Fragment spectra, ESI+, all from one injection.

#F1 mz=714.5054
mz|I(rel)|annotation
573.486|100.0|C37H65O4+ (C2H8NO4P lost)
577.519|82.6|C37H69O4+ (C2H4NO4P lost)
574.489|28.8|
575.504|27.2|C37H67O4+ (C2H6NO4P lost)
334.173|10.1|
261.223|9.9|
403.119|9.5|
405.103|9.3|
317.246|8.4|C21H33O2+
231.114|7.8|C11H20O3P+
578.517|7.8|
523.471|7.7|C33H63O4+ (C6H10NO4P lost)
483.324|7.7|C27H48O5P+
658.425|7.5|
654.452|7.3|C36H65NO7P+ (C3H8O lost)
297.160|6.6|C16H26O3P+
353.177|6.4|
419.118|6.2|
237.226|5.9|
243.210|5.8|C18H27+
335.164|5.5|C22H23O3+
185.140|5.4|
282.288|5.3|
289.178|5.3|C18H25O3+
482.313|5.2|
304.279|5.2|
705.414|5.2|
233.165|5.1|
295.278|5.1|
373.229|5.1|
496.319|5.1|C27H47NO5P+
634.190|5.1|
211.150|5.1|
325.281|5.0|
258.114|4.8|
201.158|4.7|
ID: [M+H]+ of PE 34:3, C39H72NO8P (rule-based lipid annotation). Observed at 9.0 min.

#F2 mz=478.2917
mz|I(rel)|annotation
337.275|100.0|C21H37O3+ (C2H8NO4P lost)
306.277|14.6|
317.137|12.4|C14H24NO5P+•
335.074|12.3|
338.277|12.3|
442.336|12.2|
282.193|10.5|
361.257|9.9|
245.977|9.7|
219.137|9.1|C14H19O2+
229.087|8.5|C14H13O3+
387.240|8.4|
225.010|8.1|
259.024|8.0|
355.161|8.0|
405.340|7.7|
401.006|7.6|
372.134|7.5|
270.973|7.4|
186.038|6.7|
299.283|6.3|
266.253|5.8|
231.159|5.7|C12H23O4+
306.185|5.7|
255.142|5.6|
212.094|5.4|
217.164|5.4|
296.257|5.1|C18H34NO2+ (C5H11O5P lost)
367.192|5.1|
359.260|4.9|
299.160|4.7|C12H28O6P+ (C11H17NO lost)
339.193|4.6|C15H32O6P+ (C8H13NO lost)
381.319|4.5|
467.262|4.0|
325.210|3.8|
225.171|3.6|
ID: Level 3: LPE 18:2 | C23H44NO7P | [M+H]+. The chain is known only by its carbons and double bonds. Observed at 6.2 min.

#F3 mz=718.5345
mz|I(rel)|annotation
577.520|100.0|C37H69O4+ (C2H8NO4P lost)
578.525|23.2|
386.344|14.4|
556.957|11.4|
579.534|10.4|C37H71O4+ (C2H6NO4P lost)
271.029|10.1|
337.260|9.7|
197.086|9.6|
547.283|9.4|
251.124|8.9|
345.114|8.9|
611.206|8.9|
256.132|8.8|C9H23NO5P+
381.307|8.8|
284.110|8.6|
313.278|8.6|
670.314|8.4|
195.005|8.3|C5H8O6P+
388.054|8.3|
527.168|8.2|
715.342|8.0|
536.509|7.9|
549.482|7.8|
606.211|7.8|
585.710|7.7|
266.253|7.4|
542.204|7.3|
207.116|7.2|C16H15+
534.198|7.0|
260.027|6.9|
214.919|6.7|
291.136|6.7|C13H24O5P+
516.617|6.7|
603.402|6.7|C32H60O8P+ (C7H17N lost)
523.454|6.6|
533.356|6.6|
ID: Fragments are those of a phosphatidylethanolamine. Mass fits PE 34:1, C39H76NO8P, as [M+H]+. Observed at 6.5 min.

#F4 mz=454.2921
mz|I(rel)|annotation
313.275|100.0|C19H37O3+ (C2H8NO4P lost)
314.278|25.1|
282.283|13.4|
239.237|3.2|
211.148|2.6|
281.221|2.6|
201.161|2.5|
197.130|2.3|
167.032|2.2|
202.186|2.1|
315.275|2.1|
348.668|2.0|
ID: lysophosphatidylethanolamine; LPE 16:0; C21H44NO7P; [M+H]+. Observed at 6.5 min.

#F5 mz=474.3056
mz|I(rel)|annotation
211.134|100.0|C15H17N+•
229.148|50.0|
332.257|16.3|C21H34NO2+ (C3H10O6 lost)
216.182|9.5|
314.209|9.0|
338.902|8.9|
458.284|8.9|
423.281|8.8|
257.220|8.1|
228.980|8.0|
269.159|8.0|C11H25O7+
193.122|7.9|C12H17O2+
390.187|7.4|
264.147|6.8|
439.275|6.8|
231.134|6.7|
325.200|6.7|C18H29O5+ (C6H15NO3 lost)
401.224|6.7|
177.176|6.4|
339.186|6.4|
247.147|6.3|C19H19+
221.080|6.1|C12H13O4+
250.076|5.9|
399.108|5.9|
382.858|5.8|
173.136|5.5|
472.483|5.5|
176.155|5.4|
374.165|5.3|
437.273|5.3|
175.113|5.2|
194.122|5.2|
334.097|5.1|
253.163|4.6|
289.134|4.6|
457.337|4.6|
ID: Ion formula C24H44NO8+; adduct and structure open. Observed at 6.8 min.

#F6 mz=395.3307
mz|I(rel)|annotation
211.148|100.0|C16H19+ (C12H24O lost)
251.180|87.6|C19H23+ (C9H20O lost)
253.198|67.8|
225.164|49.9|C17H21+ (C11H22O lost)
199.151|45.6|
237.163|36.4|C18H21+ (C10H22O lost)
377.319|36.3|C28H41+ (H2O lost)
197.130|32.9|
307.243|32.2|C23H31+ (C5H12O lost)
269.189|31.8|C19H25O+ (C9H18 lost)
223.148|29.6|C17H19+ (C11H24O lost)
270.199|28.3|C19H26O+•
252.184|26.9|
213.165|26.8|
293.230|22.3|
395.332|21.2|C28H43O+ precursor
185.135|19.3|
183.118|17.0|
311.235|16.7|
184.119|16.0|
187.146|15.3|
196.120|15.3|
241.159|14.7|C17H21O+ (C11H22 lost)
209.131|14.4|
224.156|14.2|C17H20+•
235.150|12.5|
171.117|12.2|C13H15+
181.100|12.1|
236.166|11.3|
375.311|11.3|
378.328|11.0|C28H42+•
265.199|10.4|
263.178|10.2|
195.119|10.1|
254.198|9.8|
283.239|9.4|
ID: Ion formula C28H43O+; adduct and structure open. Observed at 8.9 min.
Chance of each structure for C28H42O [M+H]+: CC(C)C(C)C=CC(C)C1CC=C2C3=C(CCC21C)C1(C)CCC(O)CC1=CC3 (11%) | none of these (89%)

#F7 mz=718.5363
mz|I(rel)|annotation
577.516|100.0|C37H69O4+ (C2H8NO4P lost)
578.528|23.1|C33H73NO4P+ (C6H4O4 lost)
712.072|7.7|
265.252|7.1|C18H33O+
516.240|7.0|
396.258|6.8|
216.112|6.6|
603.537|6.4|
171.178|6.3|
579.518|5.9|
194.999|5.8|
629.190|5.8|
353.213|5.7|
313.279|5.6|
540.410|5.5|
683.122|5.5|
397.333|5.5|
254.260|5.4|
425.106|5.4|
534.185|5.3|
629.045|5.3|
549.261|5.0|
227.174|4.9|
518.291|4.9|
234.227|4.8|
660.362|4.8|
575.505|4.8|C37H67O4+ (C2H10NO4P lost)
308.305|4.7|
587.189|4.7|
365.138|4.6|
339.225|4.5|
253.254|4.4|
303.110|4.4|
388.214|4.4|
211.947|4.3|
685.196|4.3|
ID: [M+H]+ of PE 34:1, C39H76NO8P (rule-based lipid annotation). Sum composition; the individual chains are not resolved. Observed at 6.9 min.

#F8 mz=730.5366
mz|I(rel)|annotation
589.519|100.0|C38H69O4+ (C2H8NO4P lost)
184.075|76.2|C12H10NO+
590.521|44.4|
591.539|36.4|
195.001|21.5|
577.509|16.8|
294.283|16.1|
208.113|15.2|C15H14N+
308.111|14.0|
350.174|13.4|
239.237|13.1|C16H31O+
538.496|13.0|C37H64NO+ (C3H13O7P lost)
640.304|11.9|
355.095|11.7|
490.790|11.5|
227.146|10.7|
177.049|10.4|
397.151|10.0|
567.119|9.9|
197.198|9.8|
266.172|9.8|
308.330|9.8|C21H42N+
347.182|9.8|C13H32O8P+
714.496|9.8|
461.272|9.6|
606.207|9.6|
273.055|9.3|
495.192|9.3|
185.080|9.2|
575.496|9.1|
615.418|9.1|
338.376|9.0|C23H48N+
222.083|8.9|
713.496|8.6|
417.110|8.5|
563.503|8.5|C36H67O4+ (C4H10NO4P lost)
ID: Ion formula C40H77NO8P+; adduct and structure open. Class: Glycerophospholipids. Observed at 8.3 min.

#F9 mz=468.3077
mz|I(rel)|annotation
327.290|100.0|C20H39O3+ (C2H8NO4P lost)
189.165|13.0|
328.286|11.7|C19H38NO3+ (C3H9O4P lost)
375.292|11.6|
435.347|11.5|
179.141|11.4|
419.267|10.1|
296.296|9.7|
321.057|9.7|
334.170|9.6|
173.040|9.5|
407.239|9.5|
321.142|9.4|
318.235|9.3|
331.156|9.2|
438.369|9.2|
447.220|9.2|
222.137|9.1|
220.126|8.9|
385.817|8.8|
253.239|8.7|
297.301|8.6|
301.191|8.5|
399.284|8.1|
461.245|8.0|
250.937|7.9|
215.175|7.4|
341.065|7.3|
334.916|7.1|
243.976|7.0|
433.315|6.6|
227.141|6.4|C9H24O4P+
290.932|6.4|
438.262|6.4|C20H41NO7P+ (C2H6 lost)
327.173|6.3|
365.125|6.1|
ID: Lipid: LPE 17:0 (C22H46NO7P, [M+H]+). The spectrum gives chain length, not branching or attachment site. Observed at 6.8 min.

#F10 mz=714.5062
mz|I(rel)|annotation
573.487|100.0|C37H65O4+ (C2H8NO4P lost)
574.491|39.3|
603.537|22.6|
237.218|17.2|
577.507|17.1|C36H67NO4+•
265.073|15.0|
575.487|9.5|
263.235|8.0|
311.257|7.8|C19H35O3+
267.090|7.2|
391.214|6.5|
712.356|6.4|
221.081|6.2|C12H13O4+
712.611|6.1|
265.256|5.7|
311.116|5.7|
604.385|5.5|
341.076|5.5|
213.159|5.4|
323.195|5.4|
528.357|5.2|
545.421|5.1|C34H57O5+ (C5H16NO3P lost)
425.304|4.7|C21H46O6P+
491.271|4.7|
206.167|4.6|
491.375|4.3|
350.240|4.2|
183.127|4.2|
261.226|4.2|
289.107|4.2|C16H17O5+
245.225|4.1|C18H29+
246.144|4.1|
247.058|4.1|C6H16O8P+
596.463|4.1|C31H67NO7P+ (C8H6O lost)
312.135|4.0|C15H23NO4P+
492.381|4.0|C26H55NO5P+
ID: Fragments are those of a phosphatidylethanolamine. Mass fits PE 34:3, C39H72NO8P, as [M+H]+. Sum composition; the individual chains are not resolved. Observed at 10.0 min.

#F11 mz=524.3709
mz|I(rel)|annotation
184.073|100.0|C5H15NO4P+
524.374|15.6|C26H55NO7P+ precursor
341.305|14.6|C21H41O3+ (C5H14NO4P lost)
506.369|6.8|
491.308|5.4|
509.763|4.6|
187.113|4.4|C13H15O+
419.147|4.2|
231.009|4.2|
428.319|4.1|
217.120|3.8|
433.931|3.8|
292.155|3.7|
342.311|3.7|
185.077|3.7|
202.161|3.6|
210.157|3.6|
317.247|3.5|
388.263|3.4|
467.198|3.4|
199.144|3.3|
370.702|3.3|
374.227|3.3|
385.471|3.3|
299.165|3.2|
289.206|3.2|
382.049|3.1|
453.973|3.1|
255.139|3.0|
311.197|3.0|
230.128|3.0|
339.053|3.0|
363.268|3.0|
418.294|3.0|
189.130|2.9|
371.212|2.8|
ID: Ion formula C26H55NO7P+; adduct and structure open. Class: Glycerophospholipids. Observed at 7.2 min.

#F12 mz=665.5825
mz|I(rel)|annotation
351.302|100.0|C21H39N2O2+
369.311|86.2|C21H41N2O3+
352.289|64.3|
333.291|49.8|
665.580|40.6|C40H77N2O5+ precursor
365.316|38.9|C22H41N2O2+
237.222|35.3|C16H29O+
370.313|34.1|
383.329|33.2|
387.321|30.3|C21H43N2O4+
411.363|24.5|
366.300|21.3|C22H40NO3+
353.291|14.9|
334.300|13.1|
347.303|11.4|
412.358|11.2|
564.509|11.2|
401.338|11.0|C22H45N2O4+
549.478|11.0|C37H61N2O+ (C3H16O4 lost)
663.489|10.2|
413.336|9.9|C23H45N2O4+
305.292|9.8|
337.275|9.6|
251.233|8.5|
308.148|8.3|
384.331|8.1|
550.490|7.8|
252.255|7.8|
279.266|7.4|
367.300|7.2|
388.319|7.2|
309.291|6.9|C19H37N2O+
397.345|6.8|
371.333|6.6|
319.314|6.1|
663.656|5.9|
ID: C40H77N2O5+; most likely C40H76N2O5 as [M+H]+. No structure assigned. Class: Carboxylic acids and derivatives. Observed at 9.8 min.
Chance of each structure for C40H76N2O5 [M+H]+: CCCCCCCCCCCCCC(CC(=O)NC(CCCN)C(=O)O)OC(=O)CCCCCCCCCC1CC1CCCCCC (21%) | CCCCCCCCCC=CCCCCCCCC(=O)OC(CCCCCCCC)CCCCCCC(=O)NC(CCCN)C(=O)O (18%) | none of these (61%)

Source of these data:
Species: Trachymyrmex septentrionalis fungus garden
MS platform: maXis
Material: fungus garden
Extract: dichloromethane/methanol
Method: C18 reversed phase, ESI, maXis Q-TOF
Dataset: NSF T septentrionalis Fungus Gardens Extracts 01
